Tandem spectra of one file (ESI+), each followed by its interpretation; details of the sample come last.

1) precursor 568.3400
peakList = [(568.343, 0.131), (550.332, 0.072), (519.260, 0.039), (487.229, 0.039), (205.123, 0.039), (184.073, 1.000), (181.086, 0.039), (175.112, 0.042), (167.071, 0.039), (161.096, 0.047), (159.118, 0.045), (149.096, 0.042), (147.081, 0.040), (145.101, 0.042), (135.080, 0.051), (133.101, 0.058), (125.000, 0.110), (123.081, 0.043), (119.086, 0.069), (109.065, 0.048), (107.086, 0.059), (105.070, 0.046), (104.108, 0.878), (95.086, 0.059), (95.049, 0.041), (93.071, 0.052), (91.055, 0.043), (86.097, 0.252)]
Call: Level 3: LPC 22:6 | C30H50NO7P | [M+H]+. Observed at 10.0 min.
Assigned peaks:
  568.343 = C30H51NO7P+ (precursor)
  550.332 = C30H49NO6P+ (loss of H2O)
  184.073 = C5H15NO4P+
  175.112 = C12H15O+
  161.096 = C11H13O+
  159.118 = C12H15+
  149.096 = C10H13O+
  147.081 = C10H11O+
  145.101 = C11H13+
  135.080 = C9H11O+
  133.101 = C10H13+
  125.000 = C2H6O4P+
  123.081 = C8H11O+
  119.086 = C9H11+
  109.065 = C7H9O+
  107.086 = C8H11+
  105.070 = C8H9+
  104.108 = C5H14NO+
  95.086 = C7H11+
  95.049 = C6H7O+
  93.071 = C7H9+
  91.055 = C7H7+
  86.097 = C5H12N+

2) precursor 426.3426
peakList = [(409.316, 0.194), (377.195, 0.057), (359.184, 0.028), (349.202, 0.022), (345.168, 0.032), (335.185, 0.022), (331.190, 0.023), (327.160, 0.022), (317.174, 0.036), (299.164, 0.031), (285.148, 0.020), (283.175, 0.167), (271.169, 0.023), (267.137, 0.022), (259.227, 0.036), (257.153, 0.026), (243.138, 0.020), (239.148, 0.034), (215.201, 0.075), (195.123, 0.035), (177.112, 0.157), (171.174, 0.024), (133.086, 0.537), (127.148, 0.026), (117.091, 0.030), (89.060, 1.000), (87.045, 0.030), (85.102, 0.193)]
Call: C21H48NO7+; most likely C21H44O7 as [M+NH4]+. No structure assigned. Likely class: Organooxygen compounds. Observed at 10.0 min.
Assigned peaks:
  409.316 = C21H45O7+ (loss of NH3)
  283.175 = C12H27O7+
  215.201 = C13H27O2+
  177.112 = C8H17O4+
  133.086 = C6H13O3+
  89.060 = C4H9O2+
  85.102 = C6H13+
Structure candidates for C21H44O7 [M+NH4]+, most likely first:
  CCCCCCCCCOCCOCCOCCOCCOCCOCCO: 0.27
  something else: 0.73

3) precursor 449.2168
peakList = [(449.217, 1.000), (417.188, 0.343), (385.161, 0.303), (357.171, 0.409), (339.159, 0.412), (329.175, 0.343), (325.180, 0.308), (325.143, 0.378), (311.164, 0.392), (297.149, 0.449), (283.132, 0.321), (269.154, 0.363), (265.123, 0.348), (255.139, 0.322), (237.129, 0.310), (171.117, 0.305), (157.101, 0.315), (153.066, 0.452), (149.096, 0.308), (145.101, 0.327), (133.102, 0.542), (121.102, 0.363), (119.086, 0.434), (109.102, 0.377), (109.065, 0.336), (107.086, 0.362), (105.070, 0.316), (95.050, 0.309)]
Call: The ion is C24H33O8+. Observed at 10.0 min.
Assigned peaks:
  449.217 = C24H33O8+ (precursor)
  357.171 = C21H25O5+ (loss of C3H8O3)
  339.159 = C21H23O4+
  329.175 = C20H25O4+
  325.180 = C21H25O3+
  311.164 = C20H23O3+
  297.149 = C19H21O3+
  269.154 = C18H21O2+
  255.139 = C17H19O2+
  237.129 = C17H17O+
  171.117 = C13H15+
  157.101 = C12H13+
  149.096 = C10H13O+
  145.101 = C11H13+
  133.102 = C10H13+
  121.102 = C9H13+
  119.086 = C9H11+
  109.102 = C8H13+
  109.065 = C7H9O+
  107.086 = C8H11+
  105.070 = C8H9+
  95.050 = C6H7O+

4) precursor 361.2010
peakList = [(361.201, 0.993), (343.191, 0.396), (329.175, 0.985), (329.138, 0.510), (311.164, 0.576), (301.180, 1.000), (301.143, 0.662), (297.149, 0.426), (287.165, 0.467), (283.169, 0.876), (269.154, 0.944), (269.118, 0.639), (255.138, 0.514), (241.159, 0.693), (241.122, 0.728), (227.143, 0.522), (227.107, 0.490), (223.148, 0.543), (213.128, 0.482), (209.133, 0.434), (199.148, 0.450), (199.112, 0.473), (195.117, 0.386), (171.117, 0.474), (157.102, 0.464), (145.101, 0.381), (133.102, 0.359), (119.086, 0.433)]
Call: The ion is C21H29O5+. Observed at 10.0 min.
Assigned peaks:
  361.201 = C21H29O5+ (precursor)
  343.191 = C21H27O4+ (loss of H2O)
  329.175 = C20H25O4+ (loss of CH4O)
  301.180 = C19H25O3+ (loss of C2H4O2)
  301.143 = C18H21O4+ (loss of C3H8O)
  297.149 = C19H21O3+ (loss of C2H8O2)
  287.165 = C18H23O3+ (loss of C3H6O2)
  283.169 = C19H23O2+ (loss of C2H6O3)
  269.154 = C18H21O2+ (loss of C3H8O3)
  255.138 = C17H19O2+
  241.159 = C17H21O+
  241.122 = C16H17O2+
  227.143 = C16H19O+
  227.107 = C15H15O2+
  223.148 = C17H19+
  213.128 = C15H17O+
  209.133 = C16H17+
  199.148 = C15H19+
  199.112 = C14H15O+
  195.117 = C15H15+
  171.117 = C13H15+
  157.102 = C12H13+
  145.101 = C11H13+
  133.102 = C10H13+
  119.086 = C9H11+

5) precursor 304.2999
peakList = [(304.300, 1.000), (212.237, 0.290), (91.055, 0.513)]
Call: Benzododecinium, CCCCCCCCCCCC[N+](C)(C)Cc1ccccc1 or a close isomer (C21H38N, [M]+). Observed at 10.0 min.
Assigned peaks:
  304.300 = C21H38N+ (precursor)
  212.237 = C14H30N+ (loss of C7H8)
  91.055 = C7H7+
Structure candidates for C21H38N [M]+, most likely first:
  Benzododecinium, CCCCCCCCCCCC[N+](C)(C)Cc1ccccc1: 0.97
  something else: 0.03

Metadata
Source given for the study: environmental samples
Mass spectrometer: Q Exactive
Preparation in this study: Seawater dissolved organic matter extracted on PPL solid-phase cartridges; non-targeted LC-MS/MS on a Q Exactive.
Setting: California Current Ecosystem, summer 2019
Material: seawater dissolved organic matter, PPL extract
Extract: PPL solid-phase extraction
Dataset: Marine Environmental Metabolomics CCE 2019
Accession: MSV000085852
